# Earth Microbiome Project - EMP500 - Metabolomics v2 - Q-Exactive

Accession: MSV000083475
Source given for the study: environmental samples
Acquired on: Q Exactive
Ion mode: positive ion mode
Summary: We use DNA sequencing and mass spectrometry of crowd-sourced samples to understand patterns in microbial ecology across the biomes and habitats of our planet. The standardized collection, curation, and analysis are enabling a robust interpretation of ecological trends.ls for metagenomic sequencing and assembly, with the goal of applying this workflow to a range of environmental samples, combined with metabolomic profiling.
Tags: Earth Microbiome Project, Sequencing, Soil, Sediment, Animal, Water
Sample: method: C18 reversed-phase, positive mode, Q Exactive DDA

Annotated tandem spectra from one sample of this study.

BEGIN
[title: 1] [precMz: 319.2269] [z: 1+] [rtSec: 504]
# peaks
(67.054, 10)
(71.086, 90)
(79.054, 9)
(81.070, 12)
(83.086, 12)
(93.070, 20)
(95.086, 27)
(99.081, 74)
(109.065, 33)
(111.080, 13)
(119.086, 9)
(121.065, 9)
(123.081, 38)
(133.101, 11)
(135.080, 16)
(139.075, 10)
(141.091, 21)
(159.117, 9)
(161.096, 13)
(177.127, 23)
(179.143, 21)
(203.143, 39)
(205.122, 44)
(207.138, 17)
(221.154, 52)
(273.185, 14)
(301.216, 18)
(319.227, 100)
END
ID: Ion formula C20H31O3+; adduct and structure open. May be an in-source fragment.
Peaks:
67.054 = C5H7+
71.086 = C5H11+
79.054 = C6H7+
81.070 = C6H9+
83.086 = C6H11+
93.070 = C7H9+
95.086 = C7H11+
99.081 = C6H11O+
109.065 = C7H9O+
111.080 = C7H11O+
119.086 = C9H11+
121.065 = C8H9O+
123.081 = C8H11O+
135.080 = C9H11O+
139.075 = C8H11O2+
141.091 = C8H13O2+
159.117 = C12H15+
161.096 = C11H13O+
177.127 = C12H17O+
179.143 = C12H19O+
203.143 = C14H19O+
205.122 = C13H17O2+
207.138 = C13H19O2+
221.154 = C14H21O2+
273.185 = C18H25O2+
301.216 = C20H29O2+
319.227 = C20H31O3+ (precursor)

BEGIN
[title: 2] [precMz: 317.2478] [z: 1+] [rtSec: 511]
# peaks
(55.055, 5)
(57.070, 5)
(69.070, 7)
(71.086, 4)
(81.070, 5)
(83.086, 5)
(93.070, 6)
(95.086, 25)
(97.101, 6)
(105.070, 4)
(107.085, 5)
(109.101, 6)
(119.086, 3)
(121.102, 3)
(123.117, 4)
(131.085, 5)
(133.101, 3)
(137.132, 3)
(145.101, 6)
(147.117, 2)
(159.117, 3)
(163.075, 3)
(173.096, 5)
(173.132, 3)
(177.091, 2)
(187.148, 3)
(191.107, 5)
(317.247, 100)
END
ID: Ion formula C21H33O2+; adduct and structure open.
Peaks:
55.055 = C4H7+
57.070 = C4H9+
69.070 = C5H9+
71.086 = C5H11+
81.070 = C6H9+
83.086 = C6H11+
93.070 = C7H9+
95.086 = C7H11+
97.101 = C7H13+
105.070 = C8H9+
107.085 = C8H11+
109.101 = C8H13+
119.086 = C9H11+
123.117 = C9H15+
131.085 = C10H11+
137.132 = C10H17+
145.101 = C11H13+
159.117 = C12H15+
163.075 = C10H11O2+
173.096 = C12H13O+
173.132 = C13H17+
177.091 = C11H13O2+
187.148 = C14H19+
191.107 = C12H15O2+
317.247 = C21H33O2+ (precursor)

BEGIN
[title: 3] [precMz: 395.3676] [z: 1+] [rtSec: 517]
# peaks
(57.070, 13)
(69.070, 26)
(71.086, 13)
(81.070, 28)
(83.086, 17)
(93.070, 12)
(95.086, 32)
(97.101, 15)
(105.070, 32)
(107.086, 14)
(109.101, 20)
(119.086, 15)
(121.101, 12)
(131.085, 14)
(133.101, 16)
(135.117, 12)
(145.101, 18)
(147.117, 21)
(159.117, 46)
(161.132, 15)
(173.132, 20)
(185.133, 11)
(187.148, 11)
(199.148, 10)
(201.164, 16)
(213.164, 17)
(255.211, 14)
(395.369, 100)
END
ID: Ion formula C29H47+; adduct and structure open. Likely class: Steroids and steroid derivatives.
Peaks:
57.070 = C4H9+
69.070 = C5H9+
71.086 = C5H11+
81.070 = C6H9+
83.086 = C6H11+
93.070 = C7H9+
95.086 = C7H11+
97.101 = C7H13+
105.070 = C8H9+
107.086 = C8H11+
109.101 = C8H13+
119.086 = C9H11+
131.085 = C10H11+
145.101 = C11H13+
159.117 = C12H15+
161.132 = C12H17+
173.132 = C13H17+
185.133 = C14H17+
187.148 = C14H19+
199.148 = C15H19+
201.164 = C15H21+
213.164 = C16H21+
255.211 = C19H27+
395.369 = C29H47+ (precursor)

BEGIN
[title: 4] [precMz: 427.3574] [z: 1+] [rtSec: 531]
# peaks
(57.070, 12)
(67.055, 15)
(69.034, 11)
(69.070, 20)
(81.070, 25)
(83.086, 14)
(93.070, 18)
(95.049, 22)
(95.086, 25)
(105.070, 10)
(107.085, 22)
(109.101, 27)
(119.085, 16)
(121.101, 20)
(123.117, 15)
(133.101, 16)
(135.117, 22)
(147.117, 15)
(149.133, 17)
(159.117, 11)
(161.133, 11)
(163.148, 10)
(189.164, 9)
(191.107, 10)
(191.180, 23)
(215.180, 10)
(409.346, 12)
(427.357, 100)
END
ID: Ion formula C29H47O2+; adduct and structure open.
Peaks:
57.070 = C4H9+
67.055 = C5H7+
69.034 = C4H5O+
69.070 = C5H9+
81.070 = C6H9+
83.086 = C6H11+
93.070 = C7H9+
95.049 = C6H7O+
95.086 = C7H11+
105.070 = C8H9+
107.085 = C8H11+
109.101 = C8H13+
119.085 = C9H11+
123.117 = C9H15+
149.133 = C11H17+
159.117 = C12H15+
161.133 = C12H17+
163.148 = C12H19+
189.164 = C14H21+
191.107 = C12H15O2+
191.180 = C14H23+
215.180 = C16H23+
409.346 = C29H45O+
427.357 = C29H47O2+ (precursor)

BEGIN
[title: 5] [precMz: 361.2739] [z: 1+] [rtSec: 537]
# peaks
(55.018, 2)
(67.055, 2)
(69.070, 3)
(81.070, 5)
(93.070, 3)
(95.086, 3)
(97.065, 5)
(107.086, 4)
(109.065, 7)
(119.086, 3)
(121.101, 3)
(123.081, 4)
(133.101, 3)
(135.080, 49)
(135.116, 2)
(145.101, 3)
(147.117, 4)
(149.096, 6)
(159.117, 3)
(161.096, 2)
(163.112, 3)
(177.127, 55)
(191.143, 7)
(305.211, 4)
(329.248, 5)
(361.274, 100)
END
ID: Ion formula C23H37O3+; adduct and structure open.
Peaks:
55.018 = C3H3O+
67.055 = C5H7+
69.070 = C5H9+
81.070 = C6H9+
93.070 = C7H9+
95.086 = C7H11+
97.065 = C6H9O+
107.086 = C8H11+
109.065 = C7H9O+
119.086 = C9H11+
123.081 = C8H11O+
135.080 = C9H11O+
145.101 = C11H13+
149.096 = C10H13O+
159.117 = C12H15+
161.096 = C11H13O+
163.112 = C11H15O+
177.127 = C12H17O+
191.143 = C13H19O+
305.211 = C19H29O3+
329.248 = C22H33O2+
361.274 = C23H37O3+ (precursor)

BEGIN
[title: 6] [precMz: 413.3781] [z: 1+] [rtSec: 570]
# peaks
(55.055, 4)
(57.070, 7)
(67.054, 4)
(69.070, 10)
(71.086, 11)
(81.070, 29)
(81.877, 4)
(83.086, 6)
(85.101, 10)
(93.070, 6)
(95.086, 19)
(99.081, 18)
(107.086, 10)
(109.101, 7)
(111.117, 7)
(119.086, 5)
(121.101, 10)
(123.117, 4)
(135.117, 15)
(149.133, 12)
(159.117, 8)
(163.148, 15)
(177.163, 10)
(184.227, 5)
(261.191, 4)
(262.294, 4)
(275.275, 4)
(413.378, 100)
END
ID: Ion formula C29H49O+; adduct and structure open.
Peaks:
55.055 = C4H7+
57.070 = C4H9+
67.054 = C5H7+
69.070 = C5H9+
71.086 = C5H11+
81.070 = C6H9+
83.086 = C6H11+
85.101 = C6H13+
93.070 = C7H9+
95.086 = C7H11+
99.081 = C6H11O+
107.086 = C8H11+
109.101 = C8H13+
111.117 = C8H15+
119.086 = C9H11+
123.117 = C9H15+
149.133 = C11H17+
159.117 = C12H15+
163.148 = C12H19+
177.163 = C13H21+
413.378 = C29H49O+ (precursor)
